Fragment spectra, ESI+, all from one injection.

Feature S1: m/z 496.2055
- m=86.0970 h=9 = C5H12N+
- m=104.1074 h=4 = C5H14NO+
- m=120.0809 h=4 = C8H10N+
- m=124.0759 h=23 = C7H10NO+
- m=146.0602 h=6 = C9H8NO+
- m=148.0757 h=33 = C9H10NO+
- m=152.0704 h=5 = C8H10NO2+
- m=226.1096 h=4
- m=239.1182 h=12 = C15H15N2O+
- m=245.1309 h=5
- m=263.1406 h=5
- m=267.1129 h=14 = C16H15N2O2+
- m=271.1440 h=49 = C16H19N2O2+
- m=281.1282 h=7 = C17H17N2O2+
- m=293.0917 h=4
- m=298.1306 h=4
- m=299.1388 h=27 = C17H19N2O3+
- m=300.1461 h=3
- m=309.1226 h=8 = C18H17N2O3+
- m=325.1177 h=7 = C18H17N2O4+
- m=327.1338 h=100 = C18H19N2O4+
- m=335.1027 h=4 = C19H15N2O4+
- m=353.1130 h=33 = C19H17N2O5+
- m=452.2185 h=17 = C25H30N3O5+ (CO2 lost)
- m=478.1989 h=6 = C26H28N3O6+ (H2O lost)
Result: Likely formula C26H29N3O7 ([M+H]+, ion C26H30N3O7+). Class: Tetrapyrroles and derivatives. Retention time: 6.0 min.

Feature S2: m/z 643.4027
- m=84.0813 h=5 = C5H10N+
- m=86.0970 h=100 = C5H12N+
- m=104.1074 h=4
- m=120.0811 h=5 = C8H10N+
- m=129.1024 h=3
- m=132.1019 h=4
- m=157.1336 h=79 = C8H17N2O+
- m=185.1285 h=62 = C9H17N2O2+
- m=185.1641 h=12 = C10H21N2O+
- m=187.1077 h=4
- m=201.1234 h=28 = C9H17N2O3+
- m=213.1598 h=8 = C11H21N2O2+
- m=215.1028 h=12 = C9H15N2O4+
- m=225.1962 h=8 = C13H25N2O+
- m=229.1182 h=25 = C10H17N2O4+
- m=239.1755 h=6 = C13H23N2O2+
- m=245.1862 h=9 = C12H25N2O3+
- m=253.1913 h=7 = C14H25N2O2+
- m=284.1967 h=7 = C14H26N3O3+
- m=300.1555 h=19 = C13H22N3O5+
- m=328.1867 h=16 = C15H26N3O5+
- m=399.2233 h=24 = C18H31N4O6+
- m=413.2385 h=17 = C19H33N4O6+
- m=467.2859 h=4 = C23H39N4O6+
- m=484.3139 h=9 = C23H42N5O6+
- m=512.3076 h=13 = C24H42N5O7+
Result: Likely formula C30H54N6O9 ([M+H]+, ion C30H55N6O9+). Class: Carboxylic acids and derivatives. Retention time: 6.0 min.

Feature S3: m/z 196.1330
- m=105.0702 h=4
- m=107.0858 h=3
- m=139.1116 h=4 = C9H15O+ (C2H3NO lost)
- m=150.0912 h=11 = C9H12NO+ (C2H6O lost)
- m=178.1226 h=100 = C11H16NO+ (H2O lost)
- m=196.1331 h=74 = C11H18NO2+ (precursor)
Result: Composition C11H18NO2+; not identified further. Retention time: 6.1 min.

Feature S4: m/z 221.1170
- m=85.0289 h=11
- m=91.0547 h=7 = C7H7+
- m=95.0860 h=10 = C7H11+
- m=105.0702 h=11 = C8H9+
- m=107.0859 h=7 = C8H11+
- m=109.0650 h=7 = C7H9O+
- m=119.0857 h=12 = C9H11+
- m=121.0650 h=10 = C8H9O+
- m=121.1013 h=7 = C9H13+
- m=123.0442 h=15 = C7H7O2+ (C6H10O lost)
- m=123.0806 h=6 = C8H11O+ (C5H6O2 lost)
- m=133.1012 h=16
- m=135.0804 h=12 = C9H11O+ (C4H6O2 lost)
- m=137.0961 h=22
- m=147.0805 h=10
- m=147.1169 h=7 = C11H15+ (C2H2O3 lost)
- m=157.1011 h=8 = C12H13+ (CH2O2 + H2O lost)
- m=161.0597 h=7
- m=161.0960 h=27 = C11H13O+ (C2H4O2 lost)
- m=163.0753 h=18 = C10H11O2+ (C3H6O lost)
- m=163.1116 h=25 = C11H15O+ (C2H2O2 lost)
- m=175.0753 h=8
- m=175.1116 h=20 = C12H15O+ (CH2O2 lost)
- m=179.1060 h=21 = C11H15O2+ (C2H2O lost)
- m=193.1223 h=7 = C12H17O2+ (CO lost)
- m=203.1064 h=18 = C13H15O2+ (H2O lost)
- m=203.1428 h=7
- m=221.1167 h=100 = C13H17O3+ (precursor)
Result: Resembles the [M+H-2H2O]+ spectrum of Dihydroartemisinin (CC1CCC2C(C)C(O)OC3OC4(C)CCC1C32OO4, m/z 249.1485); the precursor differs by -C2H4. That gives C13H17O3+. The scaffold is a hypothesis. Retention time: 6.1 min.

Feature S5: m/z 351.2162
- m=79.0548 h=19 = C6H7+
- m=81.0704 h=32 = C6H9+
- m=91.0547 h=20 = C7H7+
- m=93.0703 h=26 = C7H9+
- m=95.0496 h=51 = C6H7O+
- m=95.0860 h=26 = C7H11+
- m=105.0703 h=23 = C8H9+
- m=107.0860 h=29 = C8H11+
- m=109.0651 h=94 = C7H9O+
- m=109.1015 h=52 = C8H13+
- m=119.0859 h=27 = C9H11+
- m=121.0651 h=20 = C8H9O+
- m=123.0806 h=24 = C8H11O+
- m=131.0856 h=24 = C10H11+
- m=133.1011 h=29
- m=135.0806 h=29 = C9H11O+
- m=145.1010 h=23
- m=147.0804 h=24
- m=149.0961 h=19 = C10H13O+
- m=151.0750 h=19 = C9H11O2+
- m=161.0961 h=25 = C11H13O+
- m=163.0753 h=20 = C10H11O2+
- m=165.1274 h=100 = C11H17O+
- m=287.1640 h=25 = C18H23O3+ (C2H8O2 lost)
- m=291.1218 h=32
- m=315.1590 h=29
- m=333.1320 h=25
- m=333.1696 h=34
Result: Likely formula C20H30O5 ([M+H]+, ion C20H31O5+). Retention time: 6.1 min.

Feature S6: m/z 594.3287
- m=84.0815 h=6 = C5H10N+
- m=86.0970 h=54 = C5H12N+
- m=98.0606 h=8 = C5H8NO+
- m=104.1074 h=11 = C5H14NO+
- m=120.0810 h=100 = C8H10N+
- m=129.1024 h=6 = C6H13N2O+
- m=141.1022 h=58 = C7H13N2O+
- m=159.0926 h=5 = C10H11N2+
- m=166.0862 h=14 = C9H12NO2+
- m=166.1229 h=9 = C10H16NO+
- m=169.0971 h=94 = C8H13N2O2+
- m=183.1493 h=53 = C10H19N2O+
- m=191.1180 h=25 = C11H15N2O+
- m=211.1441 h=66 = C11H19N2O2+
- m=213.1236 h=8 = C10H17N2O3+
- m=216.1017 h=6 = C13H14NO2+
- m=219.1134 h=14 = C12H15N2O2+
- m=225.0893 h=6
- m=264.1703 h=7 = C14H22N3O2+
- m=282.1810 h=38 = C14H24N3O3+
- m=288.1729 h=7
- m=313.1546 h=36 = C18H21N2O3+
- m=316.1308 h=7
- m=316.1682 h=33
- m=401.2546 h=27 = C22H33N4O3+
- m=429.2504 h=17 = C23H33N4O4+
- m=481.2447 h=24 = C26H33N4O5+
- m=594.3297 h=47 = C32H44N5O6+ (precursor)
Result: Likely formula C32H43N5O6 ([M+H]+, ion C32H44N5O6+). Class: Polypeptides. Retention time: 6.1 min.

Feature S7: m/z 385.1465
- m=93.0704 h=3 = C7H9+
- m=95.0496 h=2 = C6H7O+
- m=97.0652 h=2 = C6H9O+
- m=105.0702 h=2 = C8H9+
- m=107.0858 h=2 = C8H11+
- m=109.0651 h=2 = C7H9O+
- m=109.1016 h=2 = C8H13+
- m=117.0912 h=16 = C6H13O2+
- m=118.0946 h=7
- m=119.0857 h=2 = C9H11+
- m=121.0651 h=2 = C8H9O+
- m=123.0805 h=2 = C8H11O+
- m=131.0854 h=2 = C10H11+
- m=135.0804 h=2 = C9H11O+
- m=145.1015 h=2
- m=175.1328 h=4 = C9H19O3+
- m=176.1362 h=4
- m=181.0865 h=3 = C10H13O3+
- m=181.1224 h=4 = C11H17O2+
- m=182.1257 h=2
- m=195.0628 h=16 = C8H12NaO4+
- m=213.0733 h=24 = C8H14NaO5+
- m=281.0995 h=21 = C12H18NaO6+
- m=299.1098 h=20 = C12H20NaO7+ (C4H6O2 lost)
- m=350.1669 h=3
- m=368.1808 h=3
- m=368.2722 h=6
- m=385.1464 h=100 = C16H26NaO9+ (precursor)
Result: Likely formula C16H26O9 ([M+Na]+, ion C16H26NaO9+). Retention time: 6.2 min.
Possible structures for C16H26O9 [M+Na]+ (probability): CC(O)CC(=O)OC(C)CC(=O)OC(C)CC(=O)OC(C)CC(=O)O 46% | CCC(O)C(=O)OC(CC)C(=O)OC(CC)C(=O)OC(CC)C(=O)O 4% | other 50%

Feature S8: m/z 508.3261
- m=79.0549 h=4 = C6H7+
- m=81.0340 h=4 = C5H5O+
- m=81.0707 h=5 = C6H9+
- m=84.0814 h=3 = C5H10N+
- m=86.0970 h=12 = C5H12N+
- m=89.0603 h=9
- m=93.0705 h=7 = C7H9+
- m=95.0498 h=5 = C6H7O+
- m=95.0859 h=4 = C7H11+
- m=104.1074 h=8 = C5H14NO+
- m=105.0703 h=5 = C8H9+
- m=107.0859 h=5 = C8H11+
- m=109.0652 h=5 = C7H9O+
- m=110.0968 h=55 = C7H12N+
- m=119.0855 h=4 = C9H11+
- m=120.0812 h=5 = C8H10N+
- m=121.0649 h=4 = C8H9O+
- m=133.0862 h=5
- m=133.1013 h=3
- m=135.0805 h=4 = C9H11O+
- m=151.0755 h=4 = C9H11O2+
- m=161.0963 h=3 = C11H13O+
- m=416.3190 h=4
- m=434.3268 h=11 = C26H44NO4+ (C2H2O3 lost)
- m=472.3064 h=13 = C28H42NO5+ (2 H2O lost)
- m=473.2289 h=4
- m=490.3166 h=52 = C28H44NO6+ (H2O lost)
- m=508.3274 h=100 = C28H46NO7+ (precursor)
Result: Composition C28H46NO7+; not identified further. Retention time: 6.2 min.

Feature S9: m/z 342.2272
- m=79.0549 h=53 = C6H7+
- m=81.0705 h=45 = C6H9+
- m=91.0547 h=65 = C7H7+
- m=93.0703 h=40 = C7H9+
- m=95.0496 h=24 = C6H7O+
- m=105.0702 h=48 = C8H9+
- m=107.0495 h=32 = C7H7O+
- m=107.0858 h=36 = C8H11+
- m=109.0650 h=23 = C7H9O+
- m=117.0701 h=72 = C9H9+
- m=119.0857 h=56 = C9H11+
- m=129.0699 h=63 = C10H9+
- m=131.0856 h=100 = C10H11+
- m=133.1012 h=31
- m=141.0698 h=32 = C11H9+
- m=143.0855 h=44 = C11H11+
- m=145.1011 h=52
- m=147.0805 h=27
- m=155.0855 h=47 = C12H11+
- m=157.1010 h=42 = C12H13+
- m=159.1168 h=26 = C12H15+
- m=169.1009 h=46 = C13H13+
- m=171.1167 h=50 = C13H15+
- m=173.0961 h=36 = C12H13O+
- m=175.1116 h=28 = C12H15O+
- m=191.1066 h=24
- m=261.1486 h=26 = C16H21O3+ (C2H11NO2 lost)
- m=307.1538 h=40
Result: Likely formula C18H28O5 ([M+NH4]+, ion C18H32NO5+). Retention time: 6.4 min.

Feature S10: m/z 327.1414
- m=81.0705 h=5 = C6H9+
- m=91.0547 h=4 = C7H7+
- m=93.0704 h=5 = C7H9+
- m=95.0495 h=5 = C6H7O+
- m=95.0860 h=4 = C7H11+
- m=97.0653 h=5 = C6H9O+
- m=105.0703 h=4 = C8H9+
- m=107.0858 h=6 = C8H11+
- m=109.0651 h=5 = C7H9O+
- m=109.1015 h=4 = C8H13+
- m=113.0601 h=4 = C6H9O2+
- m=119.0857 h=4 = C9H11+
- m=123.0438 h=4 = C7H7O2+
- m=123.0807 h=6 = C8H11O+
- m=131.0854 h=3 = C10H11+
- m=135.0806 h=15 = C9H11O+
- m=145.1015 h=4
- m=147.0803 h=4
- m=149.0960 h=4 = C10H13O+
- m=157.1011 h=4 = C12H13+
- m=206.1176 h=5
- m=209.0785 h=16 = C9H14NaO4+
- m=223.0940 h=12 = C10H16NaO4+
- m=227.0889 h=36 = C9H16NaO5+
- m=241.1040 h=14 = C10H18NaO5+ (C4H6O2 lost)
- m=263.1642 h=3
- m=295.1924 h=3
- m=327.1407 h=100 = C14H24NaO7+ (precursor)
Result: Likely formula C14H24O7 ([M+Na]+, ion C14H24NaO7+). Retention time: 6.5 min.

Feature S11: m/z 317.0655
- m=81.0704 h=2
- m=133.1011 h=3
- m=299.1287 h=2
- m=302.0420 h=71 = C15H10O7+•
- m=317.0655 h=100 = C16H13O7+ (precursor)
Result: Composition C16H13O7+; not identified further. Retention time: 6.5 min.

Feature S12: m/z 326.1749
- m=81.0705 h=17 = C6H9+
- m=91.0548 h=46 = C7H7+
- m=95.0860 h=16 = C7H11+
- m=105.0702 h=15 = C8H9+
- m=107.0858 h=21 = C8H11+
- m=109.0651 h=17 = C7H9O+
- m=117.0701 h=21 = C9H9+
- m=121.0649 h=18 = C8H9O+
- m=125.0963 h=15 = C8H13O+
- m=131.0855 h=13 = C10H11+
- m=135.0806 h=15 = C9H11O+
- m=141.0698 h=19 = C11H9+
- m=143.0854 h=14 = C11H11+
- m=145.1014 h=14
- m=147.0804 h=20
- m=155.0852 h=18 = C12H11+
- m=158.0961 h=15 = C11H12N+
- m=245.1166 h=15 = C15H17O3+ (C5H7N lost)
- m=245.1535 h=14 = C16H21O2+ (C4H3NO lost)
- m=251.1431 h=100 = C18H19O+ (C2H5NO2 lost)
- m=263.1283 h=19
- m=268.1690 h=29 = C18H22NO+ (C2H2O2 lost)
- m=273.1485 h=21 = C17H21O3+ (C3H3N lost)
- m=291.1230 h=27
- m=291.1593 h=38
- m=309.1332 h=29
- m=309.1695 h=26
- m=326.1717 h=30 = C20H24NO3+ (precursor)
Result: Composition C20H24NO3+; not identified further. Retention time: 6.5 min.

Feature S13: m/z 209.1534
- m=81.0705 h=6 = C6H9+
- m=93.0704 h=9 = C7H9+
- m=95.0496 h=9 = C6H7O+
- m=95.0860 h=5 = C7H11+
- m=105.0702 h=6 = C8H9+
- m=107.0859 h=14 = C8H11+
- m=109.0652 h=11 = C7H9O+
- m=109.1015 h=100 = C8H13+
- m=111.0443 h=8 = C6H7O2+ (C7H14 lost)
- m=113.0600 h=11 = C6H9O2+ (C7H12 lost)
- m=121.1014 h=34 = C9H13+ (C4H8O2 lost)
- m=123.0807 h=5 = C8H11O+ (C5H10O lost)
- m=127.1118 h=5 = C8H15O+ (C5H6O lost)
- m=131.0856 h=8 = C10H11+ (C3H10O2 lost)
- m=135.0805 h=9 = C9H11O+ (C4H10O lost)
- m=135.1169 h=6 = C10H15+ (C3H6O2 lost)
- m=145.1012 h=13
- m=149.0961 h=44 = C10H13O+ (C3H8O lost)
- m=149.1325 h=11 = C11H17+ (C2H4O2 lost)
- m=151.0753 h=10 = C9H11O2+ (C4H10 lost)
- m=151.1117 h=15 = C10H15O+ (C3H6O lost)
- m=163.1117 h=18 = C11H15O+ (C2H6O lost)
- m=167.1066 h=7 = C10H15O2+ (C3H6 lost)
- m=173.0962 h=6
- m=173.1325 h=7 = C13H17+ (2 H2O lost)
- m=191.1066 h=20
- m=191.1431 h=19 = C13H19O+ (H2O lost)
- m=209.1528 h=7 = C13H21O2+ (precursor)
Result: Composition C13H21O2+; not identified further. Retention time: 6.6 min.

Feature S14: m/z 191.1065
- m=79.0549 h=20 = C6H7+
- m=81.0341 h=11 = C5H5O+
- m=81.0705 h=83 = C6H9+
- m=91.0547 h=21 = C7H7+
- m=93.0703 h=21 = C7H9+ (C5H6O2 lost)
- m=95.0496 h=16 = C6H7O+ (C6H8O lost)
- m=105.0702 h=28 = C8H9+ (C4H6O2 lost)
- m=107.0858 h=26 = C8H11+ (C4H4O2 lost)
- m=109.0651 h=90 = C7H9O+ (C5H6O lost)
- m=109.1015 h=22 = C8H13+ (C4H2O2 lost)
- m=117.0702 h=21 = C9H9+ (C3H6O2 lost)
- m=119.0856 h=22 = C9H11+ (C3H4O2 lost)
- m=121.0649 h=12 = C8H9O+ (C4H6O lost)
- m=121.1013 h=46 = C9H13+ (C3H2O2 lost)
- m=131.0856 h=67 = C10H11+ (C2H4O2 lost)
- m=133.0648 h=40 = C9H9O+ (C3H6O lost)
- m=133.1011 h=25
- m=135.0804 h=40 = C9H11O+ (C3H4O lost)
- m=135.1168 h=17 = C10H15+ (C2O2 lost)
- m=145.1012 h=64
- m=147.0805 h=12
- m=147.1167 h=17 = C11H15+ (CO2 lost)
- m=149.0961 h=88 = C10H13O+ (C2H2O lost)
- m=149.1323 h=14
- m=163.1117 h=33 = C11H15O+ (CO lost)
- m=173.0961 h=28 = C12H13O+ (H2O lost)
- m=173.1325 h=34
- m=191.1064 h=100 = C12H15O2+ (precursor)
Result: Composition C12H15O2+; not identified further. Retention time: 6.6 min.

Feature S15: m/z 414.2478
- m=83.0497 h=3
- m=125.0598 h=16 = C7H9O2+
- m=163.1117 h=26 = C11H15O+
- m=181.1222 h=100 = C11H17O2+
- m=329.1741 h=4 = C20H25O4+ (CH11NO3 lost)
- m=347.1850 h=3
- m=361.1629 h=3
- m=361.2012 h=4
- m=379.1736 h=5
Result: Likely formula C21H32O7 ([M+NH4]+, ion C21H36NO7+). Retention time: 6.6 min.

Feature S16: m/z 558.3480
- m=86.0969 h=4
- m=89.0602 h=13 = C4H9O2+
- m=97.1016 h=5 = C7H13+
- m=125.0962 h=5 = C8H13O+
- m=133.0861 h=7
- m=215.1277 h=100 = C11H19O4+
- m=259.1539 h=14 = C13H23O5+
- m=303.1802 h=10 = C15H27O6+
- m=347.2058 h=5
- m=523.3116 h=6 = C25H47O11+ (H2O + NH3 lost)
Result: Likely formula C25H48O12 ([M+NH4]+, ion C25H52NO12+). Retention time: 6.6 min.
Possible structures for C25H48O12 [M+NH4]+ (probability): O=C(O)CCCCCCCC(=O)OCCOCCOCCOCCOCCOCCOCCOCCO (in silico) 13% | O=C(CCCCCCCC(=O)OCCOCCOCCOCCO)OCCOCCOCCOCCO (in silico) 9% | other 78%

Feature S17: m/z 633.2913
- m=86.0970 h=5 = C5H12N+
- m=120.0811 h=4 = C8H10N+
- m=331.1630 h=3
- m=348.1698 h=5 = C21H22N3O2+
- m=408.2282 h=3
- m=420.1902 h=7
- m=421.1994 h=4
- m=432.2286 h=6 = C26H30N3O3+
- m=448.2232 h=4 = C26H30N3O4+
- m=450.2387 h=69 = C26H32N3O4+
- m=494.2290 h=31 = C27H32N3O6+
- m=571.2925 h=4 = C33H39N4O5+ (CH2O3 lost)
- m=589.2989 h=3
- m=615.2812 h=18 = C34H39N4O7+ (H2O lost)
- m=633.2917 h=100 = C34H41N4O8+ (precursor)
Result: Likely formula C34H40N4O8 ([M+H]+, ion C34H41N4O8+). Class: Tetrapyrroles and derivatives. Retention time: 6.7 min.

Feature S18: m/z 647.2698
- m=84.0813 h=3 = C5H10N+
- m=86.0970 h=10 = C5H12N+
- m=89.0602 h=6
- m=95.0497 h=3
- m=97.1017 h=3 = C7H13+
- m=104.1073 h=7 = C5H14NO+
- m=105.0702 h=3 = C8H9+
- m=107.0860 h=3 = C8H11+
- m=109.0653 h=3 = C7H9O+
- m=120.0809 h=3 = C8H10N+
- m=129.1025 h=2
- m=133.0858 h=3
- m=147.0806 h=3
- m=215.1277 h=34 = C11H19O4+
- m=216.1311 h=21
- m=245.1142 h=3 = C10H17N2O5+
- m=259.1537 h=4 = C13H23O5+
- m=260.1568 h=5
- m=303.1814 h=3
- m=304.1845 h=3
- m=390.1811 h=14 = C23H24N3O3+
- m=434.1693 h=3
- m=436.2224 h=10 = C25H30N3O4+
- m=464.2184 h=23 = C26H30N3O5+
- m=508.2083 h=65 = C27H30N3O7+
- m=585.2688 h=2
- m=629.2593 h=21 = C34H37N4O8+ (H2O lost)
- m=647.2695 h=100 = C34H39N4O9+ (precursor)
Result: Likely formula C34H38N4O9 ([M+H]+, ion C34H39N4O9+). Class: Tetrapyrroles and derivatives. Retention time: 6.8 min.

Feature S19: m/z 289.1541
- m=83.0498 h=4
- m=91.0547 h=4
- m=93.0705 h=4
- m=95.0858 h=5 = C7H11+
- m=105.0702 h=4 = C8H9+
- m=107.0858 h=4 = C8H11+
- m=109.0651 h=5 = C7H9O+
- m=119.0857 h=4 = C9H11+
- m=131.0856 h=4 = C10H11+
- m=133.1012 h=4
- m=135.0804 h=4
- m=145.1012 h=4
- m=157.1011 h=4 = C12H13+
- m=164.0704 h=5 = C9H10NO2+
- m=173.0961 h=4
- m=212.1068 h=5 = C14H14NO+ (C2H7NO2 lost)
- m=213.1029 h=4
- m=214.1097 h=19 = C13H14N2O+•
- m=227.0822 h=4 = C13H11N2O2+ (C3H10O lost)
- m=228.0891 h=7
- m=229.1338 h=92 = C14H17N2O+ (C2H4O2 lost)
- m=241.0954 h=5
- m=242.1048 h=34 = C14H14N2O2+•
- m=254.1465 h=7
- m=257.1284 h=100 = C15H17N2O2+ (CH4O lost)
- m=271.1357 h=5
- m=271.1695 h=8
- m=272.1284 h=8 = C16H18NO3+ (NH3 lost)
Result: Likely formula C16H20N2O3 ([M+H]+, ion C16H21N2O3+). Retention time: 6.8 min.
Possible structures for C16H20N2O3 [M+H]+ (probability): Rollipyrrole, C=CC1=C(C)C(=O)NC1(C=C1NC(=O)C(CC)=C1C)OC 10% | CCC1=C(C)C(=O)NC1=Cc1[nH]c(C)c(C(=O)OC)c1C 4% | CCC1=C(C)C(=O)NC1=Cc1[nH]cc(CCC(=O)O)c1C 3% | other 83%

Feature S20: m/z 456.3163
- m=79.0547 h=10 = C6H7+
- m=81.0704 h=18 = C6H9+
- m=89.0603 h=35 = C4H9O2+
- m=91.0547 h=8 = C7H7+
- m=93.0704 h=17 = C7H9+
- m=95.0497 h=8 = C6H7O+
- m=95.0861 h=10 = C7H11+
- m=97.0651 h=9 = C6H9O+
- m=99.0445 h=7 = C5H7O2+
- m=105.0702 h=8 = C8H9+
- m=107.0860 h=8 = C8H11+
- m=109.0649 h=8 = C7H9O+
- m=119.0860 h=7 = C9H11+
- m=121.0649 h=7 = C8H9O+
- m=121.1015 h=21 = C9H13+
- m=131.0705 h=21 = C6H11O3+
- m=133.0860 h=17
- m=135.0806 h=7 = C9H11O+
- m=137.0599 h=7 = C8H9O2+
- m=139.1118 h=39 = C9H15O+
- m=145.1016 h=7
- m=149.0962 h=7 = C10H13O+
- m=183.1380 h=100 = C11H19O2+
- m=201.1484 h=16 = C11H21O3+
- m=245.1746 h=15 = C13H25O4+
- m=403.1675 h=7
- m=421.1808 h=9
- m=421.2737 h=19
Result: Likely formula C21H42O9 ([M+NH4]+, ion C21H46NO9+). Retention time: 6.8 min.

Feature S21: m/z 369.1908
- m=81.0705 h=8 = C6H9+
- m=91.0547 h=7 = C7H7+
- m=93.0704 h=8 = C7H9+
- m=95.0495 h=9 = C6H7O+
- m=95.0858 h=8 = C7H11+
- m=97.0652 h=8 = C6H9O+
- m=105.0703 h=8 = C8H9+
- m=107.0859 h=8 = C8H11+
- m=109.0651 h=11 = C7H9O+
- m=109.1014 h=9 = C8H13+
- m=119.0858 h=9 = C9H11+
- m=123.0805 h=8 = C8H11O+
- m=131.0857 h=9 = C10H11+
- m=149.0961 h=9 = C10H13O+
- m=177.0910 h=25 = C11H13O2+
- m=189.0907 h=8 = C12H13O2+
- m=205.0858 h=15 = C12H13O3+
- m=227.1431 h=11 = C16H19O+
- m=245.1533 h=14 = C16H21O2+
- m=255.1378 h=22 = C17H19O2+
- m=273.1484 h=59 = C17H21O3+ (C2H8O4 lost)
- m=277.1432 h=16 = C16H21O4+ (C3H8O3 lost)
- m=283.1332 h=16 = C18H19O3+ (CH10O4 lost)
- m=301.1433 h=100 = C18H21O4+ (CH8O3 lost)
- m=319.1540 h=23 = C18H23O5+ (CH6O2 lost)
- m=333.1693 h=10 = C19H25O5+ (2 H2O lost)
- m=334.1732 h=7
- m=351.1837 h=9
Result: Composition C19H29O7+; not identified further. Retention time: 6.8 min.

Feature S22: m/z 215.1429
- m=79.0549 h=62 = C6H7+
- m=81.0705 h=38 = C6H9+
- m=91.0547 h=25 = C7H7+
- m=93.0704 h=17 = C7H9+
- m=95.0497 h=55 = C6H7O+
- m=95.0860 h=26 = C7H11+
- m=105.0703 h=53 = C8H9+
- m=109.1015 h=32 = C8H13+
- m=119.0858 h=54 = C9H11+ (C6H8O lost)
- m=128.0623 h=23 = C10H8+•
- m=129.0700 h=32 = C10H9+ (C5H10O lost)
- m=131.0857 h=20 = C10H11+ (C5H8O lost)
- m=137.0963 h=27 = C9H13O+ (C6H6 lost)
- m=141.0699 h=25 = C11H9+ (C4H10O lost)
- m=142.0777 h=52 = C11H10+•
- m=143.0856 h=67 = C11H11+ (C4H8O lost)
- m=145.1012 h=21
- m=155.0856 h=51 = C12H11+ (C3H8O lost)
- m=156.0934 h=40 = C12H12+•
- m=157.1012 h=72 = C12H13+ (C3H6O lost)
- m=165.0908 h=20
- m=167.0854 h=56 = C13H11+ (C2H8O lost)
- m=169.1010 h=32 = C13H13+ (C2H6O lost)
- m=170.1089 h=22 = C13H14+•
- m=173.0963 h=17 = C12H13O+ (C3H6 lost)
- m=182.1090 h=33 = C14H14+•
- m=197.1328 h=17 = C15H17+ (H2O lost)
- m=215.1432 h=100 = C15H19O+ (precursor)
Result: Composition C15H19O+; not identified further. Retention time: 7.0 min.

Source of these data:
Source given for the study: environmental samples
MS platform: Q Exactive
Material: seawater dissolved organic matter
Method: IODA acquisition, positive mode
Dataset: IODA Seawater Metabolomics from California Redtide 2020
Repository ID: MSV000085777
